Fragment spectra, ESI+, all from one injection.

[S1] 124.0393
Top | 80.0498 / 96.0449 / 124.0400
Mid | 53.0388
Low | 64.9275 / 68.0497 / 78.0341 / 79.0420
C6H5NO2, seen as [M+H]+. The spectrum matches nicotinic acid, O=C(O)c1cccnc1 (MSI level 2). The isomer Isonicotinic acid (O=C(O)c1ccncc1) fits about as well. RT = 0.9 min.
Annotated peaks: m/z 53.0388 C4H5+ loss of C2HNO2 | m/z 68.0497 C4H6N+ loss of C2O2 | m/z 78.0341 C5H4N+ loss of CH2O2 | m/z 80.0498 C5H6N+ loss of CO2 | m/z 96.0449 C5H6NO+ loss of CO | m/z 124.0400 precursor

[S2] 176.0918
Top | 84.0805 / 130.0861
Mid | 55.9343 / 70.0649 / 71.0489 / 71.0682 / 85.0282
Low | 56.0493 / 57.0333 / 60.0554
Likely formula C7H13NO4 ([M+H]+, ion C7H14NO4+). Estimated probability 0.99. RT = 0.9 min.
Annotated peaks: m/z 57.0333 C3H5O+ loss of C4H9NO3 | m/z 70.0649 C4H8N+ loss of C3H6O4 | m/z 71.0489 C4H7O+ loss of C3H7NO3 | m/z 84.0805 C5H10N+ loss of C2H4O4 | m/z 85.0282 C4H5O2+ loss of C3H9NO2 | m/z 130.0861 C6H12NO2+ loss of CH2O2

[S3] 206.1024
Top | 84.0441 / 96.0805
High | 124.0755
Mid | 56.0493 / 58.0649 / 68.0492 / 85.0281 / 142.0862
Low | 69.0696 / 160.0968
Likely formula C8H15NO5 ([M+H]+, ion C8H16NO5+). Class: Carboxylic acids and derivatives. Estimated probability 1.00. RT = 0.9 min.
Annotated peaks: m/z 56.0493 C3H6N+ loss of C5H10O5 | m/z 58.0649 C3H8N+ loss of C5H8O5 | m/z 68.0492 C4H6N+ loss of C4H10O5 | m/z 69.0696 C5H9+ loss of C3H7NO5 | m/z 84.0441 C4H6NO+ loss of C4H10O4 | m/z 85.0281 C4H5O2+ loss of C4H11NO3 | m/z 96.0805 C6H10N+ loss of C2H6O5 | m/z 124.0755 C7H10NO+ loss of CH6O4 | m/z 142.0862 C7H12NO2+ loss of CH2O2 + H2O | m/z 160.0968 C7H14NO3+ loss of CH2O2
Chance of each structure for C8H15NO5 [M+H]+: 0.19 2-(2-hydroxypropylamino)pentanedioic acid, CC(O)CNC(CCC(=O)O)C(=O)O | 0.81 not listed

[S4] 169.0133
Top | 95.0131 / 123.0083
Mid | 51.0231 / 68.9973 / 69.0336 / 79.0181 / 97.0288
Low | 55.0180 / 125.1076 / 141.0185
Likely formula C7H4O5 ([M+H]+, ion C7H5O5+). Estimated probability 0.93. RT = 1.0 min.
Annotated peaks: m/z 51.0231 C4H3+ loss of C3H2O5 | m/z 55.0180 C3H3O+ loss of C4H2O4 | m/z 68.9973 C3HO2+ loss of C4H4O3 | m/z 69.0336 C4H5O+ loss of C3O4 | m/z 79.0181 C5H3O+ loss of C2H2O4 | m/z 95.0131 C5H3O2+ loss of C2H2O3 | m/z 97.0288 C5H5O2+ loss of C2O3
Chance of each structure for C7H4O5 [M+H]+: 0.19 3-(2,5-dioxofuran-3-yl)prop-2-enoic acid, O=C(O)C=CC1=CC(=O)OC1=O | 0.06 6-formyl-4-oxopyran-2-carboxylic acid, O=Cc1cc(=O)cc(C(=O)O)o1 | 0.05 O=Cc1cc(C(=O)O)oc(=O)c1 (in silico) | 0.03 O=Cc1ccc(C(=O)O)oc1=O (in silico) | 0.67 not listed

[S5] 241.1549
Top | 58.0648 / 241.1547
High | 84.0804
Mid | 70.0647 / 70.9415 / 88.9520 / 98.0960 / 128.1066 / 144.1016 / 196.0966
The ion is C12H21N2O3+. Class: Carboxylic acids and derivatives. Estimated probability 1.00. RT = 1.0 min.
Annotated peaks: m/z 58.0648 C3H8N+ loss of C9H13NO3 | m/z 70.0647 C4H8N+ loss of C8H13NO3 | m/z 84.0804 C5H10N+ loss of C7H11NO3 | m/z 98.0960 C6H12N+ loss of C6H9NO3 | m/z 128.1066 C7H14NO+ loss of C5H7NO2 | m/z 144.1016 C7H14NO2+ loss of C5H7NO | m/z 196.0966 C10H14NO3+ loss of C2H7N | m/z 241.1547 precursor
Chance of each structure: 0.30 N,N-dimethyl-prolyl-proline, C[N+]1(C)CCCC1C(=O)N1CCCC1C(=O)O as [M]+ | 0.03 CN(C)CCC=CC(=O)N1CCCC1C(=O)O as [M+H]+ (in silico) | 0.67 not listed

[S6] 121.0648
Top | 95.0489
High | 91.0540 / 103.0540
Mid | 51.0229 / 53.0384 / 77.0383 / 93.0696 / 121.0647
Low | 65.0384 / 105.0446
The ion is C8H9O+. Estimated probability 1.00. RT = 1.2 min.
Annotated peaks: m/z 51.0229 C4H3+ loss of C4H6O | m/z 53.0384 C4H5+ loss of C4H4O | m/z 65.0384 C5H5+ loss of C3H4O | m/z 77.0383 C6H5+ loss of C2H4O | m/z 91.0540 C7H7+ loss of CH2O | m/z 93.0696 C7H9+ loss of CO | m/z 95.0489 C6H7O+ loss of C2H2 | m/z 103.0540 C8H7+ loss of H2O | m/z 121.0647 precursor

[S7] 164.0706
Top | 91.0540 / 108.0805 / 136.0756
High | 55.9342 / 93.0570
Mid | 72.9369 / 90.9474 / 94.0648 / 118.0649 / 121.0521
The ion is C9H10NO2+. Estimated probability 0.99. RT = 1.4 min.
Annotated peaks: m/z 91.0540 C7H7+ loss of C2H3NO2 | m/z 93.0570 C6H7N+• | m/z 94.0648 C6H8N+ loss of C3H2O2 | m/z 108.0805 C7H10N+ loss of C2O2 | m/z 118.0649 C8H8N+ loss of CH2O2 | m/z 121.0521 C7H7NO+• | m/z 136.0756 C8H10NO+ loss of CO

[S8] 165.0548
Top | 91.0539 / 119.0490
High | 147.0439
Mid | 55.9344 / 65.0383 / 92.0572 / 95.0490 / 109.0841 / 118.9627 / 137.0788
The ion is C9H9O3+. Class: Cinnamic acids and derivatives. Estimated probability 1.00. RT = 1.6 min.
Annotated peaks: m/z 65.0383 C5H5+ loss of C4H4O3 | m/z 91.0539 C7H7+ loss of C2H2O3 | m/z 95.0490 C6H7O+ loss of C3H2O2 | m/z 119.0490 C8H7O+ loss of CH2O2 | m/z 147.0439 C9H7O2+ loss of H2O

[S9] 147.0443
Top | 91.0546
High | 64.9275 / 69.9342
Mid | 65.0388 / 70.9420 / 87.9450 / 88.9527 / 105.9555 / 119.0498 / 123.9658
The ion is C9H7O2+. Another ion of the same compound would help confirm this. Estimated probability 0.98. RT = 1.6 min.
Annotated peaks: m/z 65.0388 C5H5+ loss of C4H2O2 | m/z 91.0546 C7H7+ loss of C2O2 | m/z 119.0498 C8H7O+ loss of CO

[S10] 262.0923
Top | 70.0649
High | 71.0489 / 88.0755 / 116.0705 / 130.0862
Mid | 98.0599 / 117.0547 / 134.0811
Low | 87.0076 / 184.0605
The ion is C10H16NO7+. Class: Carboxylic acids and derivatives. Estimated probability 0.99. RT = 1.8 min.
Annotated peaks: m/z 70.0649 C4H8N+ loss of C6H8O7 | m/z 71.0489 C4H7O+ loss of C6H9NO6 | m/z 88.0755 C4H10NO+ loss of C6H6O6 | m/z 98.0599 C5H8NO+ loss of C5H8O6 | m/z 116.0705 C5H10NO2+ loss of C5H6O5 | m/z 117.0547 C5H9O3+ loss of C5H7NO4 | m/z 130.0862 C6H12NO2+ loss of C4H4O5 | m/z 134.0811 C5H12NO3+ loss of C5H4O4

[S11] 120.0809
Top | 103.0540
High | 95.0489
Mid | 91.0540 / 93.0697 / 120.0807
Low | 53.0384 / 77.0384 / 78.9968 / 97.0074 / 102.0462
The ion is C8H10N+. Estimated probability 1.00. RT = 1.9 min.
Annotated peaks: m/z 91.0540 C7H7+ loss of CH3N | m/z 93.0697 C7H9+ loss of HCN | m/z 103.0540 C8H7+ loss of NH3 | m/z 120.0807 precursor

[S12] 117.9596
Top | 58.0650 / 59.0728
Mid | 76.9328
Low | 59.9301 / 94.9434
No confident match or formula. RT = 2.1 min

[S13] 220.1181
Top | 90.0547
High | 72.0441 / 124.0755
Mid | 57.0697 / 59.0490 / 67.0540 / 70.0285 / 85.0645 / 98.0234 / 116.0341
pantothenic acid, C9H17NO5, [M+H]+, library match (level 2). SMILES CC(C)(CO)C(O)C(=O)NCCC(=O)O. Compound class: Organic oxygen compounds / Organooxygen compounds. RT = 2.2 min.
Annotated peaks: m/z 57.0697 C4H9+ loss of C5H9NO5 | m/z 59.0490 C3H7O+ loss of C6H11NO4 | m/z 67.0540 C5H7+ loss of C4H11NO5 | m/z 70.0285 C3H4NO+ loss of C6H14O4 | m/z 72.0441 C3H6NO+ loss of C6H12O4 | m/z 85.0645 C5H9O+ loss of C4H9NO4 | m/z 90.0547 C3H8NO2+ loss of C6H10O3 | m/z 98.0234 C4H4NO2+ loss of C5H14O3 | m/z 116.0341 C4H6NO3+ (*C(=O)NCCC(=O)O) | m/z 124.0755 C7H10NO+ loss of C2H8O4

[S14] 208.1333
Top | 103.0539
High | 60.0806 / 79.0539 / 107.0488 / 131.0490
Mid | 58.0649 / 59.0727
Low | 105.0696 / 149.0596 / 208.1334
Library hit: Phenylalanine betaine; C12H17NO2; [M+H]+; C[N+](C)(C)C(Cc1ccccc1)C(=O)[O-]. RT = 2.4 min.
Annotated peaks: m/z 58.0649 C3H8N+ loss of C9H10O2 | m/z 60.0806 C3H10N+ protonated trimethylamine | m/z 79.0539 C6H7+ (*c1ccccc1) | m/z 103.0539 C8H7+ loss of C4H11NO2 | m/z 107.0488 C7H7O+ loss of C5H11NO | m/z 131.0490 C9H7O+ loss of C3H11NO | m/z 208.1334 precursor

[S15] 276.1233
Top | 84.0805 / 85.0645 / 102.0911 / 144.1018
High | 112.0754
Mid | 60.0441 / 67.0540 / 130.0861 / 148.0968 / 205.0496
The ion is C15H18NO4+. Estimated probability 0.99. RT = 2.7 min.
Annotated peaks: m/z 60.0441 C2H6NO+ | m/z 67.0540 C5H7+ | m/z 84.0805 C5H10N+ loss of C10H8O4 | m/z 85.0645 C5H9O+ loss of C10H9NO3 | m/z 102.0911 C5H12NO+ loss of C10H6O3 | m/z 112.0754 C6H10NO+ loss of C9H8O3 | m/z 130.0861 C6H12NO2+ loss of C9H6O2 | m/z 144.1018 C7H14NO2+ loss of C8H4O2 | m/z 205.0496 C11H9O4+ loss of C4H9N

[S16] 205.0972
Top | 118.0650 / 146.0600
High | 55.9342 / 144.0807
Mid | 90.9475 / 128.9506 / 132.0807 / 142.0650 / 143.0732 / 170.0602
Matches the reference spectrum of Tryptophan. Formula C11H12N2O2, ion [M+H]+, structure NC(Cc1c[nH]c2ccccc12)C(=O)O. RT = 2.8 min.
Annotated peaks: m/z 118.0650 C8H8N+ (*c1c[nH]c2ccccc12) | m/z 132.0807 C9H10N+ (*Cc1c[nH]c2ccccc12) | m/z 142.0650 C10H8N+ loss of CH5NO2 | m/z 144.0807 C10H10N+ loss of CH3NO2 | m/z 146.0600 C9H8NO+ loss of C2H5NO | m/z 170.0602 C11H8NO+ loss of H2O + NH3

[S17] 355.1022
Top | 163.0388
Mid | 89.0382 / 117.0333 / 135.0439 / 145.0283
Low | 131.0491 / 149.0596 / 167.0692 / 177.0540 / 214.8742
Putatively Chlorogenic Acid (C16H18O9, [M+H]+): O=C(C=Cc1ccc(O)c(O)c1)OC1CC(O)(C(=O)O)CC(O)C1O Could also be Cryptochlorogenic acid (O=C(C=Cc1ccc(O)c(O)c1)OC1C(O)CC(O)(C(=O)O)CC1O). Belongs to Organic oxygen compounds > Organooxygen compounds. RT = 3.4 min.
Annotated peaks: m/z 89.0382 C7H5+ | m/z 117.0333 C8H5O+ | m/z 135.0439 C8H7O2+ | m/z 145.0283 C9H5O2+ | m/z 163.0388 C9H7O3+ loss of C7H12O6

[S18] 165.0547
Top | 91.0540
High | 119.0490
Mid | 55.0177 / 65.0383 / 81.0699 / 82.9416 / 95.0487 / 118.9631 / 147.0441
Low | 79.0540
The ion is C9H9O3+. Class: Cinnamic acids and derivatives. Estimated probability 1.00. RT = 3.6 min.
Annotated peaks: m/z 55.0177 C3H3O+ loss of C6H6O2 | m/z 65.0383 C5H5+ loss of C4H4O3 | m/z 79.0540 C6H7+ loss of C3H2O3 | m/z 81.0699 C6H9+ loss of C3O3 | m/z 91.0540 C7H7+ loss of C2H2O3 | m/z 95.0487 C6H7O+ loss of C3H2O2 | m/z 119.0490 C8H7O+ loss of CH2O2 | m/z 147.0441 C9H7O2+ loss of H2O

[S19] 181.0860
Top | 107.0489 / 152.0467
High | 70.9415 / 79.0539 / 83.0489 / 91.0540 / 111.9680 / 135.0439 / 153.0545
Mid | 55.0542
Likely formula C10H12O3 ([M+H]+, ion C10H13O3+). Estimated probability 0.95. RT = 3.7 min.
Annotated peaks: m/z 55.0542 C4H7+ loss of C6H6O3 | m/z 79.0539 C6H7+ loss of C4H6O3 | m/z 83.0489 C5H7O+ loss of C5H6O2 | m/z 91.0540 C7H7+ loss of C3H6O3 | m/z 107.0489 C7H7O+ loss of C3H6O2 | m/z 135.0439 C8H7O2+ loss of C2H6O | m/z 152.0467 C8H8O3+• | m/z 153.0545 C8H9O3+ loss of C2H4

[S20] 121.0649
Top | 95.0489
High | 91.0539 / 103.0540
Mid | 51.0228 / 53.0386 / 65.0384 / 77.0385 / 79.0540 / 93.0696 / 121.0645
The ion is C8H9O+. Estimated probability 1.00. RT = 3.7 min.
Annotated peaks: m/z 51.0228 C4H3+ loss of C4H6O | m/z 53.0386 C4H5+ loss of C4H4O | m/z 65.0384 C5H5+ loss of C3H4O | m/z 77.0385 C6H5+ loss of C2H4O | m/z 79.0540 C6H7+ loss of C2H2O | m/z 91.0539 C7H7+ loss of CH2O | m/z 93.0696 C7H9+ loss of CO | m/z 95.0489 C6H7O+ loss of C2H2 | m/z 103.0540 C8H7+ loss of H2O | m/z 121.0645 precursor

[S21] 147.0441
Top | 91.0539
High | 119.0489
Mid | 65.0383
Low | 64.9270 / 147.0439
The ion is C9H7O2+. Estimated probability 1.00. RT = 3.8 min.
Annotated peaks: m/z 65.0383 C5H5+ loss of C4H2O2 | m/z 91.0539 C7H7+ loss of C2O2 | m/z 119.0489 C8H7O+ loss of CO | m/z 147.0439 precursor

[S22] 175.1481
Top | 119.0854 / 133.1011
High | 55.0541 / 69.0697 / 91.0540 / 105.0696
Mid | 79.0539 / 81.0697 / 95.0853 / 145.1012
The ion is C13H19+. Estimated probability 1.00. RT = 3.8 min.
Annotated peaks: m/z 55.0541 C4H7+ loss of C9H12 | m/z 69.0697 C5H9+ loss of C8H10 | m/z 79.0539 C6H7+ loss of C7H12 | m/z 81.0697 C6H9+ loss of C7H10 | m/z 91.0540 C7H7+ loss of C6H12 | m/z 95.0853 C7H11+ loss of C6H8 | m/z 105.0696 C8H9+ loss of C5H10 | m/z 119.0854 C9H11+ loss of C4H8 | m/z 133.1011 C10H13+ loss of C3H6 | m/z 145.1012 C11H13+ loss of C2H6
Chance of each structure for C13H20O [M+H-H2O]+: 0.12 2,5,5-trimethyl-1,3,6,7-tetrahydronaphthalen-2-ol, CC1(O)CC=C2C(=CCCC2(C)C)C1 | 0.03 CC1=CC2=CC(O)CC(C)(C)C2CC1 (in silico) | 0.85 not listed

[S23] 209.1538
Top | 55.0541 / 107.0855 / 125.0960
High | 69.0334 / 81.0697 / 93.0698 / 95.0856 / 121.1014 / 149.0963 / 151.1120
The ion is C13H21O2+. Estimated probability 1.00. RT = 3.9 min.
Annotated peaks: m/z 55.0541 C4H7+ loss of C9H14O2 | m/z 69.0334 C4H5O+ loss of C9H16O | m/z 81.0697 C6H9+ loss of C7H12O2 | m/z 93.0698 C7H9+ loss of C6H12O2 | m/z 95.0856 C7H11+ loss of C6H10O2 | m/z 107.0855 C8H11+ loss of C5H10O2 | m/z 121.1014 C9H13+ loss of C4H8O2 | m/z 125.0960 C8H13O+ loss of C5H8O | m/z 149.0963 C10H13O+ loss of C3H8O | m/z 151.1120 C10H15O+ loss of C3H6O
Chance of each structure for C13H20O2 [M+H]+: 0.19 CC(=O)C=CC12OC1(C)CCCC2(C)C | 0.03 Theaspirone, CC1=CC(=O)CC(C)(C)C12CCC(C)O2 | 0.78 not listed

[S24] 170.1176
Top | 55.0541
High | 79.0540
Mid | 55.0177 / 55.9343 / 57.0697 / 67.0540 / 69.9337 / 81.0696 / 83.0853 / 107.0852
Level 3: related to the [M+H-H2O]+ ion of Azelaic acid, O=C(O)CCCCCCCC(=O)O, with +HN -O (-0.9840 Da). (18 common, 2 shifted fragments) Ion formula C9H16NO2+. Treat the relationship as a lead only. RT = 4.2 min.
Annotated peaks: m/z 55.0177 C3H3O+ loss of C6H13NO | m/z 55.0541 C4H7+ loss of C5H9NO2 | m/z 67.0540 C5H7+ loss of C4H9NO2 | m/z 79.0540 C6H7+ loss of C3H9NO2 | m/z 81.0696 C6H9+ loss of C3H7NO2 | m/z 83.0853 C6H11+ loss of C3H5NO2 | m/z 107.0852 C8H11+ loss of CH5NO2

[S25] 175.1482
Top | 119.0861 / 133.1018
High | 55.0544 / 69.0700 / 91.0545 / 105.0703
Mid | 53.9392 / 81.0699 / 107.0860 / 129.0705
The ion is C13H19+. Estimated probability 1.00. RT = 4.5 min.
Annotated peaks: m/z 55.0544 C4H7+ loss of C9H12 | m/z 69.0700 C5H9+ loss of C8H10 | m/z 81.0699 C6H9+ loss of C7H10 | m/z 91.0545 C7H7+ loss of C6H12 | m/z 105.0703 C8H9+ loss of C5H10 | m/z 107.0860 C8H11+ loss of C5H8 | m/z 119.0861 C9H11+ loss of C4H8 | m/z 133.1018 C10H13+ loss of C3H6
Chance of each structure for C13H20O [M+H-H2O]+: 0.12 2,5,5-trimethyl-1,3,6,7-tetrahydronaphthalen-2-ol, CC1(O)CC=C2C(=CCCC2(C)C)C1 | 0.03 CC1=CC2=CC(O)CC(C)(C)C2CC1 (in silico) | 0.85 not listed

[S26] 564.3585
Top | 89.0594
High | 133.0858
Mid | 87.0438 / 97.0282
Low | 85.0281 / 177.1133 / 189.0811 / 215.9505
dodecaethylene glycol, OCCOCCOCCOCCOCCOCCOCCOCCOCCOCCOCCOCCO; C24H50O13, [M+NH4]+. No standard was run. Class: Organooxygen compounds. Estimated probability 0.95. RT = 4.7 min.
Annotated peaks: m/z 87.0438 C4H7O2+ | m/z 89.0594 C4H9O2+ (*CCOCCO) | m/z 97.0282 C5H5O2+ | m/z 133.0858 C6H13O3+ (*CCOCCOCCO)
Chance of each structure for C24H50O13 [M+NH4]+: 0.95 dodecaethylene glycol, OCCOCCOCCOCCOCCOCCOCCOCCOCCOCCOCCOCCO | 0.05 not listed

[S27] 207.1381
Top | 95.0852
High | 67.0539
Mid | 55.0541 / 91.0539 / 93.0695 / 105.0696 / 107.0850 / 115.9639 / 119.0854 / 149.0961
The ion is C13H19O2+. Estimated probability 1.00. RT = 4.7 min.
Annotated peaks: m/z 55.0541 C4H7+ loss of C9H12O2 | m/z 67.0539 C5H7+ loss of C8H12O2 | m/z 91.0539 C7H7+ loss of C6H12O2 | m/z 93.0695 C7H9+ loss of C6H10O2 | m/z 95.0852 C7H11+ loss of C6H8O2 | m/z 105.0696 C8H9+ loss of C5H10O2 | m/z 107.0850 C8H11+ loss of C5H8O2 | m/z 119.0854 C9H11+ loss of C4H8O2 | m/z 149.0961 C10H13O+ loss of C3H6O

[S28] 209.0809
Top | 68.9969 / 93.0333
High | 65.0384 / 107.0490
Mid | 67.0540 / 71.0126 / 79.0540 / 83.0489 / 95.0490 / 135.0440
The ion is C11H13O4+. Estimated probability 1.00. RT = 4.7 min.
Annotated peaks: m/z 65.0384 C5H5+ loss of C6H8O4 | m/z 67.0540 C5H7+ loss of C6H6O4 | m/z 68.9969 C3HO2+ loss of C8H12O2 | m/z 71.0126 C3H3O2+ loss of C8H10O2 | m/z 79.0540 C6H7+ loss of C5H6O4 | m/z 83.0489 C5H7O+ loss of C6H6O3 | m/z 93.0333 C6H5O+ loss of C5H8O3 | m/z 95.0490 C6H7O+ loss of C5H6O3 | m/z 107.0490 C7H7O+ loss of C4H6O3 | m/z 135.0440 C8H7O2+ loss of C3H6O2

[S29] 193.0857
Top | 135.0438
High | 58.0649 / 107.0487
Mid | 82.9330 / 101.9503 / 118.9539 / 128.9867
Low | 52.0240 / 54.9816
The ion is C11H13O3+. Estimated probability 1.00. RT = 5.3 min.
Annotated peaks: m/z 107.0487 C7H7O+ loss of C4H6O2 | m/z 135.0438 C8H7O2+ loss of C3H6O
Chance of each structure for C11H12O3 [M+H]+: 0.19 Piperonyl acetone, CC(=O)CCc1ccc2c(c1)OCO2 | 0.81 not listed

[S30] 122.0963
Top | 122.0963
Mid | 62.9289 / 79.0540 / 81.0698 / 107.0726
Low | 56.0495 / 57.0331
The ion is C8H12N+. Class: Pyridines and derivatives. Estimated probability 1.00. RT = 5.3 min.
Annotated peaks: m/z 56.0495 C3H6N+ loss of C5H6 | m/z 79.0540 C6H7+ loss of C2H5N | m/z 81.0698 C6H9+ loss of C2H3N | m/z 107.0726 C7H9N+• | m/z 122.0963 precursor

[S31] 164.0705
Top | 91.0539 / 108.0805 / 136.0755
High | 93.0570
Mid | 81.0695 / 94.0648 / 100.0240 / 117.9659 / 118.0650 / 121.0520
The ion is C9H10NO2+. Estimated probability 0.99. RT = 5.5 min.
Annotated peaks: m/z 81.0695 C6H9+ loss of C3HNO2 | m/z 91.0539 C7H7+ loss of C2H3NO2 | m/z 93.0570 C6H7N+• | m/z 94.0648 C6H8N+ loss of C3H2O2 | m/z 108.0805 C7H10N+ loss of C2O2 | m/z 118.0650 C8H8N+ loss of CH2O2 | m/z 121.0520 C7H7NO+• | m/z 136.0755 C8H10NO+ loss of CO

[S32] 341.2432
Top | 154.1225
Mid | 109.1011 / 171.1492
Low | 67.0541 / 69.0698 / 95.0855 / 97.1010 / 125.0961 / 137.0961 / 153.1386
Likely formula C18H32N2O4 ([M+H]+, ion C18H33N2O4+). Estimated probability 0.84. RT = 5.6 min.
Annotated peaks: m/z 109.1011 C8H13+ | m/z 154.1225 C9H16NO+ loss of C9H17NO3 | m/z 171.1492 C9H19N2O+ loss of C9H14O3

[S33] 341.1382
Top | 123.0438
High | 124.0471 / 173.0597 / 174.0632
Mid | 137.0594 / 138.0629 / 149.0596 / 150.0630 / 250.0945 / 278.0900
Likely formula C20H20O5 ([M+H]+, ion C20H21O5+). Estimated probability 0.91. RT = 5.8 min.
Annotated peaks: m/z 123.0438 C7H7O2+ | m/z 137.0594 C8H9O2+ | m/z 149.0596 C9H9O2+ loss of C11H12O3 | m/z 173.0597 C11H9O2+ loss of C9H12O3
Chance of each structure for C20H20O5 [M+H]+: 0.38 Crotin, CC1(C)C=Cc2c(ccc(C(=O)CCc3ccc(O)c(O)c3)c2O)O1 | 0.62 not listed

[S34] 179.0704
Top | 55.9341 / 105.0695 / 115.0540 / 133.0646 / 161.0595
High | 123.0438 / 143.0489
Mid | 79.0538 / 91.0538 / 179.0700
Likely formula C10H10O3 ([M+H]+, ion C10H11O3+). Estimated probability 0.96. RT = 5.8 min.
Annotated peaks: m/z 79.0538 C6H7+ loss of C4H4O3 | m/z 91.0538 C7H7+ loss of C3H4O3 | m/z 105.0695 C8H9+ loss of C2H2O3 | m/z 115.0540 C9H7+ loss of CH2O2 + H2O | m/z 123.0438 C7H7O2+ loss of C3H4O | m/z 133.0646 C9H9O+ loss of CH2O2 | m/z 143.0489 C10H7O+ loss of 2 H2O | m/z 161.0595 C10H9O2+ loss of H2O | m/z 179.0700 precursor

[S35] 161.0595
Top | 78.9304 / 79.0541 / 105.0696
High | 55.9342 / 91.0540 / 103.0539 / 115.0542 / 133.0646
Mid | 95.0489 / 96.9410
The ion is C10H9O2+. Estimated probability 1.00. RT = 5.9 min.
Annotated peaks: m/z 79.0541 C6H7+ loss of C4H2O2 | m/z 91.0540 C7H7+ loss of C3H2O2 | m/z 95.0489 C6H7O+ loss of C4H2O | m/z 103.0539 C8H7+ loss of C2H2O2 | m/z 105.0696 C8H9+ loss of C2O2 | m/z 115.0542 C9H7+ loss of CH2O2 | m/z 133.0646 C9H9O+ loss of CO

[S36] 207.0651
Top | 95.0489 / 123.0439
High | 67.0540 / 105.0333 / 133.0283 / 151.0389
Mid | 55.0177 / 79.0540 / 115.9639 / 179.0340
The ion is C11H11O4+. Estimated probability 1.00. RT = 5.9 min.
Annotated peaks: m/z 55.0177 C3H3O+ loss of C8H8O3 | m/z 67.0540 C5H7+ loss of C6H4O4 | m/z 79.0540 C6H7+ loss of C5H4O4 | m/z 95.0489 C6H7O+ loss of C5H4O3 | m/z 105.0333 C7H5O+ loss of C4H6O3 | m/z 123.0439 C7H7O2+ loss of C4H4O2 | m/z 133.0283 C8H5O2+ loss of C3H6O2 | m/z 151.0389 C8H7O3+ loss of C3H4O | m/z 179.0340 C9H7O4+ loss of C2H4

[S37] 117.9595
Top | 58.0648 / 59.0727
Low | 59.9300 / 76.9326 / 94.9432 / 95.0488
No confident match or formula. RT = 5.9 min

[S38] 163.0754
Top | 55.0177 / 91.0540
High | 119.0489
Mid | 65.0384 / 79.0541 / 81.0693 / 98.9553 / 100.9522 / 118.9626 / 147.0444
The ion is C10H11O2+. Estimated probability 1.00. RT = 5.9 min.
Annotated peaks: m/z 55.0177 C3H3O+ loss of C7H8O | m/z 65.0384 C5H5+ loss of C5H6O2 | m/z 79.0541 C6H7+ loss of C4H4O2 | m/z 81.0693 C6H9+ loss of C4H2O2 | m/z 91.0540 C7H7+ loss of C3H4O2 | m/z 119.0489 C8H7O+ loss of C2H4O | m/z 147.0444 C9H7O2+ loss of CH4

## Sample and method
Species: Piper
Mass spectrometer: Orbitrap ID-X
Preparation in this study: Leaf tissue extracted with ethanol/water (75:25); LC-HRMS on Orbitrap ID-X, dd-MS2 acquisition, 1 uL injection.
Sample: material: leaf; method: LC-HRMS Orbitrap ID-X, dd-MS2, 1 uL injection; extract: ethanol/water 75:25
Study: Piper Plants LC-HRMS Screening
